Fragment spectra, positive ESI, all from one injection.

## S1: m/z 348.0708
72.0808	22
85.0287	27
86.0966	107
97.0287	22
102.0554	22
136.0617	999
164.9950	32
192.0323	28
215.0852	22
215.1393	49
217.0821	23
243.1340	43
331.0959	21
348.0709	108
Formula C10H14N5O7P, ion [M+H]+. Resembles 3'-AMP (Nc1ncnc2c1ncn2C1OC(CO)C(OP(=O)(O)O)C1O) but not peak for peak; possibly an isomer. The spectrum does not separate it from adenosine 5'-monophosphate (Nc1ncnc2c1ncn2C1OC(COP(=O)(O)O)C(O)C1O). RT 2.2 min.
Annotated peaks: 85.0287 C4H5O2+ | 97.0287 C5H5O2+ | 136.0617 C5H6N5+ | 164.9950 C4H6O5P+ | 348.0709 precursor

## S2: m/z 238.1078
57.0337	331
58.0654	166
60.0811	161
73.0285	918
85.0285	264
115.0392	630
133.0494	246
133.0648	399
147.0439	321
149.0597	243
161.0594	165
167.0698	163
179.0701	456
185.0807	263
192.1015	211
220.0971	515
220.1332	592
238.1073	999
Composition C12H16NO4+; not identified further. RT 2.4 min.
Annotated peaks: 57.0337 C3H5O+ | 58.0654 C3H8N+ | 60.0811 C3H10N+ | 73.0285 C3H5O2+ | 85.0285 C4H5O2+ | 115.0392 C5H7O3+ | 133.0494 C5H9O4+ | 133.0648 C9H9O+ | 147.0439 C9H7O2+ (loss of C3H9NO2) | 149.0597 C9H9O2+ (loss of C3H7NO2) | 161.0594 C10H9O2+ (loss of C2H7NO2) | 167.0698 C9H11O3+ (loss of C3H5NO) | 179.0701 C10H11O3+ (loss of C2H5NO) | 185.0807 C9H13O4+ (loss of C3H3N) | 192.1015 C11H14NO2+ (loss of CH2O2) | 220.0971 C12H14NO3+ (loss of H2O) | 238.1073 precursor

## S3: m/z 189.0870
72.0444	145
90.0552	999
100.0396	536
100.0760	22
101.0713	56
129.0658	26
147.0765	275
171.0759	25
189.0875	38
Composition C7H13N2O4+; not identified further. RT 1.8 min.
Annotated peaks: 72.0444 C3H6NO+ | 90.0552 C3H8NO2+ (loss of C4H5NO2) | 100.0396 C4H6NO2+ (loss of C3H7NO2) | 101.0713 C4H9N2O+ (loss of C3H4O3) | 147.0765 C5H11N2O3+ (loss of C2H2O) | 189.0875 precursor

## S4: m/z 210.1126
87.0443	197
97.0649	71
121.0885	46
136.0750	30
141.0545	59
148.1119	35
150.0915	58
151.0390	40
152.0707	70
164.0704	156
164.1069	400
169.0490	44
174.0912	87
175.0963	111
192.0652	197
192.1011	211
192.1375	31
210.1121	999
Ion C11H16NO3+, likely [M+H]+ of C11H15NO3; structure open. RT 2.3 min.
Annotated peaks: 87.0443 C4H7O2+ | 97.0649 C6H9O+ | 121.0885 C8H11N+• | 136.0750 C8H10NO+ (loss of C3H6O2) | 141.0545 C7H9O3+ (loss of C4H7N) | 148.1119 C10H14N+ (loss of CH2O3) | 150.0915 C9H12NO+ (loss of C2H4O2) | 151.0390 C8H7O3+ (loss of C3H9N) | 152.0707 C8H10NO2+ (loss of C3H6O) | 164.0704 C9H10NO2+ (loss of C2H6O) | 164.1069 C10H14NO+ (loss of CH2O2) | 174.0912 C11H12NO+ (loss of 2 H2O) | 192.1011 C11H14NO2+ (loss of H2O) | 210.1121 precursor

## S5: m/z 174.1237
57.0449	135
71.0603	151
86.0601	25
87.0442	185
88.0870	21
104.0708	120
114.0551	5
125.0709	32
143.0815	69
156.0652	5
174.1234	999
Ion C7H16N3O2+, likely [M+H]+ of C7H15N3O2; structure open. Likely class: Carboxylic acids and derivatives. RT 2.1 min.
Candidates for C7H15N3O2 [M+H]+, with the chance of each: CN=C(NC)NCCCC(=O)O (in silico): 0.21 | something else: 0.79
Annotated peaks: 57.0449 C2H5N2+ | 71.0603 C3H7N2+ | 86.0601 C4H8NO+ (loss of C3H8N2O) | 87.0442 C4H7O2+ (loss of C3H9N3) | 88.0870 C3H10N3+ (loss of C4H6O2) | 104.0708 C4H10NO2+ (loss of C3H6N2) | 125.0709 C6H9N2O+ (loss of CH7NO) | 143.0815 C6H11N2O2+ (loss of CH5N) | 174.1234 precursor

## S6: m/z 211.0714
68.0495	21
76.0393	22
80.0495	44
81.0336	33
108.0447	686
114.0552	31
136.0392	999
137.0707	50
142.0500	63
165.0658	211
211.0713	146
Composition C9H11N2O4+; not identified further. Likely class: Carboxylic acids and derivatives. RT 1.6 min.
Annotated peaks: 80.0495 C5H6N+ | 108.0447 C6H6NO+ | 136.0392 C7H6NO2+ (loss of C2H5NO2) | 137.0707 C7H9N2O+ (loss of C2H2O3) | 142.0500 C6H8NO3+ (loss of C3H3NO) | 165.0658 C8H9N2O2+ (loss of CH2O2) | 211.0713 precursor

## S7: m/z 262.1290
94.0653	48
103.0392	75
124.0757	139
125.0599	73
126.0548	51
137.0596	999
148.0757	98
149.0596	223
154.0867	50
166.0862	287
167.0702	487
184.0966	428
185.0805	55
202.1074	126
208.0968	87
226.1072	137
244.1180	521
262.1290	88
Ion C11H20NO6+, likely [M+H]+ of C11H19NO6; structure open. RT 1.8 min.
Annotated peaks: 94.0653 C6H8N+ | 103.0392 C4H7O3+ | 124.0757 C7H10NO+ | 125.0599 C7H9O2+ | 126.0548 C6H8NO2+ | 137.0596 C8H9O2+ | 148.0757 C9H10NO+ | 149.0596 C9H9O2+ | 154.0867 C8H12NO2+ | 166.0862 C9H12NO2+ (loss of C2H8O4) | 167.0702 C9H11O3+ (loss of C2H9NO3) | 184.0966 C9H14NO3+ (loss of C2H6O3) | 185.0805 C9H13O4+ (loss of C2H7NO2) | 202.1074 C9H16NO4+ (loss of C2H4O2) | 208.0968 C11H14NO3+ (loss of 3 H2O) | 226.1072 C11H16NO4+ (loss of 2 H2O) | 244.1180 C11H18NO5+ (loss of H2O) | 262.1290 precursor

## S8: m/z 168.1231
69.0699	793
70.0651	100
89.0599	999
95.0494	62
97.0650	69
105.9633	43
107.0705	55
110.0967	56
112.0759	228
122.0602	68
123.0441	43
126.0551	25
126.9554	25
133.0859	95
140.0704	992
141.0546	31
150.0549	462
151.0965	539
Ion C6H18NO4+, likely [M+NH4]+ of C6H14O4; structure open. RT 2.3 min.
Candidates for C6H14O4 [M+NH4]+, with the chance of each: Triethylene glycol, OCCOCCOCCO: 0.30 | something else: 0.70
Annotated peaks: 69.0699 C5H9+ (loss of CH9NO4) | 89.0599 C4H9O2+ (loss of C2H9NO2) | 97.0650 C6H9O+ (loss of H9NO3) | 107.0705 C4H11O3+ (loss of C2H7NO) | 133.0859 C6H13O3+ (loss of H2O + NH3) | 151.0965 C6H15O4+ (loss of NH3)

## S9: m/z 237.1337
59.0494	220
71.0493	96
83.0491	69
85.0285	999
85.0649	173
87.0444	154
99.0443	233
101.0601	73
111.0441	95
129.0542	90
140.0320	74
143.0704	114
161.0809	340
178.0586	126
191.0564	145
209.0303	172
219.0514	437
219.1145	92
Ion C10H21O6+, likely [M+H]+ of C10H20O6; structure open. Likely class: Organooxygen compounds. RT 2.4 min.
Annotated peaks: 59.0494 C3H7O+ | 71.0493 C4H7O+ | 83.0491 C5H7O+ | 85.0285 C4H5O2+ | 85.0649 C5H9O+ | 87.0444 C4H7O2+ | 99.0443 C5H7O2+ | 101.0601 C5H9O2+ | 111.0441 C6H7O2+ | 129.0542 C6H9O3+ | 143.0704 C7H11O3+ (loss of C3H10O3) | 161.0809 C7H13O4+ (loss of C3H8O2)

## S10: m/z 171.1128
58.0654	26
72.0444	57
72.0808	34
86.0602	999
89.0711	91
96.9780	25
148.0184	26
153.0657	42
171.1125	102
Composition C8H15N2O2+; not identified further. RT 2.1 min.
Annotated peaks: 72.0444 C3H6NO+ (loss of C5H9NO) | 86.0602 C4H8NO+ (loss of C4H7NO) | 89.0711 C3H9N2O+ (loss of C5H6O) | 171.1125 precursor

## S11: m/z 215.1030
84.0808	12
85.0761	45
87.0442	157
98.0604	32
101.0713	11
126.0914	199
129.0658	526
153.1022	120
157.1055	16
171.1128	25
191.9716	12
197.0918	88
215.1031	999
Ion C9H15N2O4+, likely [M+H]+ of C9H14N2O4; structure open. RT 1.9 min.
Annotated peaks: 85.0761 C4H9N2+ | 87.0442 C4H7O2+ | 98.0604 C5H8NO+ | 126.0914 C7H12NO+ (loss of C2H3NO3) | 129.0658 C5H9N2O2+ (loss of C4H6O2) | 153.1022 C8H13N2O+ (loss of CH2O3) | 171.1128 C8H15N2O2+ (loss of CO2) | 197.0918 C9H13N2O3+ (loss of H2O) | 215.1031 precursor

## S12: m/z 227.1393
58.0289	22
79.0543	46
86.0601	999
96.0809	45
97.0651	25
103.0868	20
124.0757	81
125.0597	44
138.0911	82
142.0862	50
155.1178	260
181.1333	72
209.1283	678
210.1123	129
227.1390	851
Composition C11H19N2O3+; not identified further. RT 2.1 min.
Annotated peaks: 79.0543 C6H7+ | 86.0601 C4H8NO+ | 96.0809 C6H10N+ | 124.0757 C7H10NO+ | 125.0597 C7H9O2+ | 138.0911 C8H12NO+ (loss of C3H7NO2) | 142.0862 C7H12NO2+ (loss of C4H7NO) | 155.1178 C8H15N2O+ (loss of C3H4O2) | 181.1333 C10H17N2O+ (loss of CH2O2) | 209.1283 C11H17N2O2+ (loss of H2O) | 210.1123 C11H16NO3+ (loss of NH3) | 227.1390 precursor

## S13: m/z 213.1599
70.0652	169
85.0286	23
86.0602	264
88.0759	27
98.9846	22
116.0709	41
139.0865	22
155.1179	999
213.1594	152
Composition C11H21N2O2+; not identified further. RT 1.6 min.
Annotated peaks: 70.0652 C4H8N+ | 86.0602 C4H8NO+ | 116.0709 C5H10NO2+ (loss of C6H11N) | 155.1179 C8H15N2O+ (loss of C3H6O) | 213.1594 precursor

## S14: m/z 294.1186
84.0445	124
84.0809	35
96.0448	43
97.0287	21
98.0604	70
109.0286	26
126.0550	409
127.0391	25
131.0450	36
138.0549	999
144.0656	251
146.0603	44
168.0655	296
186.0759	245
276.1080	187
Neutral formula C11H19NO8 ([M+H]+); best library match N-Acetylmuramic Acid, SMILES CC(=O)NC1C(O)OC(CO)C(O)C1OC(C)C(=O)O. RT 2.2 min.
Annotated peaks: 84.0445 C4H6NO+ | 96.0448 C5H6NO+ | 97.0287 C5H5O2+ | 98.0604 C5H8NO+ | 109.0286 C6H5O2+ | 126.0550 C6H8NO2+ | 127.0391 C6H7O3+ | 138.0549 C7H8NO2+ | 144.0656 C6H10NO3+ | 168.0655 C8H10NO3+ | 186.0759 C8H12NO4+ | 276.1080 C11H18NO7+ (loss of H2O)

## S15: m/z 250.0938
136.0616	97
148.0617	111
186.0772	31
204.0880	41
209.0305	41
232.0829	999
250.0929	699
Ion C10H12N5O3+, likely [M+H]+ of C10H11N5O3; structure open. RT 2.2 min.
Candidates for C10H11N5O3 [M+H]+, with the chance of each: O=C(O)C(=CCNc1ncnc2nc[nH]c12)CO (in silico): 0.08 | 8,5'-Cyclo-2'-deoxyadenosine, Nc1ncnc2c1nc1n2C2CC(O)C(O2)C1O: 0.06 | something else: 0.86
Annotated peaks: 136.0616 C5H6N5+ | 148.0617 C6H6N5+ | 204.0880 C9H10N5O+ (loss of CH2O2) | 232.0829 C10H10N5O2+ (loss of H2O) | 250.0929 precursor

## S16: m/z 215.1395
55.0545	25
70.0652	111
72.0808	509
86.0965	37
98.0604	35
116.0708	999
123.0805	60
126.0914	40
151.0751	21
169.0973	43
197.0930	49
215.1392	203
[M+H]+, C10H18N2O3, C1CCC(C(=O)O)N1C(=O)C(N)C(C)C, Valylproline [level 2]. Class: Organic acids and derivatives / Carboxylic acids and derivatives. RT 2.4 min.
Annotated peaks: 55.0545 C4H7+ | 70.0652 C4H8N+ pyrrolinium (proline/pyrrolidine immonium) | 72.0808 C4H10N+ valine immonium | 86.0965 C5H12N+ | 116.0708 C5H10NO2+ (piece *N1CCCC1C(=O)O) | 215.1392 precursor

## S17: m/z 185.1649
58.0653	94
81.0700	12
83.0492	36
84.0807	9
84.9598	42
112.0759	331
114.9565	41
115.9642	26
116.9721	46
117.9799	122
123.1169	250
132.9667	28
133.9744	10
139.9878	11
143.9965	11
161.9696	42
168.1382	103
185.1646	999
Composition C10H21N2O+; not identified further. RT 1.8 min.
Annotated peaks: 58.0653 C3H8N+ | 83.0492 C5H7O+ | 112.0759 C6H10NO+ (loss of C4H11N) | 123.1169 C9H15+ (loss of CH6N2O) | 168.1382 C10H18NO+ (loss of NH3) | 185.1646 precursor

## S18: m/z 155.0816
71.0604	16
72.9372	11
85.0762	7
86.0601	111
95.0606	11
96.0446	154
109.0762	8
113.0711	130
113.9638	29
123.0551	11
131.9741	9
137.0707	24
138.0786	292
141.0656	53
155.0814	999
Ion C7H11N2O2+, likely [M+H]+ of C7H10N2O2; structure open. RT 2.3 min.
Annotated peaks: 71.0604 C3H7N2+ (loss of C4H4O2) | 86.0601 C4H8NO+ (loss of C3H3NO) | 96.0446 C5H6NO+ (loss of C2H5NO) | 113.0711 C5H9N2O+ (loss of C2H2O) | 137.0707 C7H9N2O+ (loss of H2O) | 138.0786 C7H10N2O+• | 141.0656 C6H9N2O2+ (loss of CH2) | 155.0814 precursor

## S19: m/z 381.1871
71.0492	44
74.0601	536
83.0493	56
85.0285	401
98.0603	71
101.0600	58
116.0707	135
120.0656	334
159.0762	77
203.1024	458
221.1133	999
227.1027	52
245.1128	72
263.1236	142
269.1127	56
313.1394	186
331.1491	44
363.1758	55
Ion C15H29N2O9+, likely [M+H]+ of C15H28N2O9; structure open. RT 2.1 min.
Annotated peaks: 71.0492 C4H7O+ | 74.0601 C3H8NO+ | 83.0493 C5H7O+ | 85.0285 C4H5O2+ | 98.0603 C5H8NO+ | 101.0600 C5H9O2+ | 116.0707 C5H10NO2+ | 120.0656 C4H10NO3+ | 159.0762 C6H11N2O3+ | 203.1024 C8H15N2O4+ | 221.1133 C8H17N2O5+ | 245.1128 C10H17N2O5+ | 263.1236 C10H19N2O6+ | 269.1127 C12H17N2O5+ | 313.1394 C14H21N2O6+ (loss of CH8O3) | 331.1491 C14H23N2O7+ (loss of CH6O2) | 363.1758 C15H27N2O8+ (loss of H2O)

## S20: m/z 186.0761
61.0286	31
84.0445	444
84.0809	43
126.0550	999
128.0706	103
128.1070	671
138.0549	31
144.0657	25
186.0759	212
Composition C8H12NO4+; not identified further. RT 1.6 min.
Annotated peaks: 84.0445 C4H6NO+ | 84.0809 C5H10N+ | 126.0550 C6H8NO2+ (loss of C2H4O2) | 128.0706 C6H10NO2+ (loss of C2H2O2) | 186.0759 precursor

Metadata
Study organism: Cyanobacteria
Instrument: Q Exactive
Preparation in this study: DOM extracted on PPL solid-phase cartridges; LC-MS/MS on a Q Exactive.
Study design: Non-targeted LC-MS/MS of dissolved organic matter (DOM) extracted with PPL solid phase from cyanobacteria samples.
Material: dissolved organic matter PPL extract
Extract: PPL solid phase extraction
Data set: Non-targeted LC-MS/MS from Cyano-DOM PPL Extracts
